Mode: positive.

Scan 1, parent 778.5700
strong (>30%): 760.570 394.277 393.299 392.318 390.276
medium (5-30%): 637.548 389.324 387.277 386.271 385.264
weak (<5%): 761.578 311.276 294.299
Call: No annotation. Retention 1280 s.

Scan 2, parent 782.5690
strong (>30%): 599.504 577.522 [C37H69O4+] 146.983 [C2H5NaO4P+]
medium (5-30%): 782.571 [C42H82NNaO8P+ (precursor)] 723.498 [C39H73NaO8P+] 467.256 [C23H41NaO6P+]
weak (<5%): 600.508 578.528 504.347 478.332 441.240 265.254 239.238 184.074 109.102 95.086
Call: [M+Na]+ of PC 34:1, C42H82NO8P. Retention 1208 s.

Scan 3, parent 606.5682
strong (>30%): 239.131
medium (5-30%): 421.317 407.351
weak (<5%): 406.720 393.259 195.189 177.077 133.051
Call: Unassigned. Retention 1156 s.

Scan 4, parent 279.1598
strong (>30%): 149.024 [C8H5O3+]
medium (5-30%): 279.156
weak (<5%): 270.977 201.839 137.097 123.080 121.101
Call: C16H23O4+; most likely C16H22O4 as [M+H]+. No structure assigned. Class: Benzene and substituted derivatives. Retention 1237 s.
Candidates for C16H22O4 [M+H]+, with the chance of each: Dibutyl phthalate, CCCCOC(=O)c1ccccc1C(=O)OCCCC (0.30); Octyl hydrogen phthalate, CCCCCCCCOC(=O)c1ccccc1C(=O)O (0.07); Diisobutyl phthalate, CC(C)COC(=O)c1ccccc1C(=O)OCC(C)C (0.06); other (0.57)

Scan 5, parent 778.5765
strong (>30%): 637.558 [C43H73O3+] 354.281 [C24H36NO+]
medium (5-30%): 389.307 [C25H41O3+] 387.290 [C25H39O3+] 159.117 [C12H15+] 147.117 [C11H15+] 145.102 [C11H13+] 133.102 [C10H13+] 131.086 [C10H11+] 121.102 [C9H13+] 119.086 [C9H11+] 109.102 [C8H13+] 107.086 [C8H11+] 105.070 [C8H9+] 99.117 [C7H15+] 95.086 [C7H11+] 93.070 [C7H9+] 91.054 [C7H7+]
Call: The ion is C45H81NO7P+. Class: Glycerophospholipids. Retention 1292 s.

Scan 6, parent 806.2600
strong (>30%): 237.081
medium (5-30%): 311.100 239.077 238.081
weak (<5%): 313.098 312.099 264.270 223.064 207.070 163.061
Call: Unknown. Retention 1206 s.

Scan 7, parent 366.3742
strong (>30%): 366.375 [C24H48NO+ (precursor)] 349.348 [C24H45O+] 331.338 [C24H43+]
medium (5-30%): 163.149 [C12H19+] 156.139 [C9H18NO+] 149.133 [C11H17+] 142.123 [C8H16NO+] 139.113 [C9H15O+] 135.118 [C10H15+] 128.108 [C7H14NO+] 123.117 [C9H15+] 121.102 [C9H13+] 114.092 [C6H12NO+] 111.117 [C8H15+] 109.102 [C8H13+] 100.076 [C5H10NO+] 97.101 [C7H13+] 95.086 [C7H11+]
Call: C24H48NO+; most likely C24H47NO as [M+H]+. No structure assigned. Class: Fatty Acyls. Retention 974 s.

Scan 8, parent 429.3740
strong (>30%): 429.375 [C29H49O2+ (precursor)] 165.092 [C10H13O2+]
medium (5-30%): 233.155 [C15H21O2+] 219.139 [C14H19O2+] 205.123 [C13H17O2+] 191.108 [C12H15O2+] 177.092 [C11H13O2+] 175.113 [C12H15O+] 163.113 [C11H15O+] 149.097 [C10H13O+]
weak (<5%): 411.363 401.343 [C27H45O2+] 317.249 303.234 [C20H31O2+] 289.218 [C19H29O2+] 275.202 [C18H27O2+] 247.171 201.128
Call: The ion is C29H49O2+. Class: Prenol lipids. Retention 947 s.

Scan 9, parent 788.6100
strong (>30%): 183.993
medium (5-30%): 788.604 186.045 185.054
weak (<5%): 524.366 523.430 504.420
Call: Not annotated. Retention 1220 s.

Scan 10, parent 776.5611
strong (>30%): 385.275 [C25H37O3+]
medium (5-30%): 392.294 [C20H43NO4P+] 294.317 [C20H40N+] 133.102 [C10H13+] 131.086 [C10H11+] 119.086 [C9H11+] 105.070 [C8H9+] 93.070 [C7H9+] 91.054 [C7H7+]
weak (<5%): 184.074 [C5H15NO4P+] 159.117 147.118 145.102 [C11H13+] 129.070 121.102 117.070 107.086 95.086 [C7H11+]
Call: The ion is C45H79NO7P+. Class: Glycerophospholipids. Retention 1283 s.

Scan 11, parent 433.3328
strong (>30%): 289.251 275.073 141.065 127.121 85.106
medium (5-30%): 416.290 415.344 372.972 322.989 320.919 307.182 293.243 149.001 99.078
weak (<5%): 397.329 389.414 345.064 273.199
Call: No confident match or formula. Retention 1057 s.

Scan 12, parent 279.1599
strong (>30%): 149.024 [C8H5O3+]
weak (<5%): 274.712 238.777 233.153 232.016 231.990 219.186 192.046 183.207 181.088 147.827 127.032 123.077 116.874 98.975
Call: C16H23O4+; most likely C16H22O4 as [M+H]+. No structure assigned. Retention 1295 s.
Candidates for C16H22O4 [M+H]+, with the chance of each: Dibutyl phthalate, CCCCOC(=O)c1ccccc1C(=O)OCCCC (0.29); Diisobutyl phthalate, CC(C)COC(=O)c1ccccc1C(=O)OCC(C)C (0.06); Octyl hydrogen phthalate, CCCCCCCCOC(=O)c1ccccc1C(=O)O (0.06); other (0.59)

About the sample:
MS platform: LTQ Velos ETD
Study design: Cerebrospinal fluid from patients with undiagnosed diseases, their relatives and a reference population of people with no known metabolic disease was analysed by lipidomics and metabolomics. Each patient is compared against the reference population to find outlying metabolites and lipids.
Method: LC-MS/MS lipidomics, positive mode
Run type: pooled QC
Data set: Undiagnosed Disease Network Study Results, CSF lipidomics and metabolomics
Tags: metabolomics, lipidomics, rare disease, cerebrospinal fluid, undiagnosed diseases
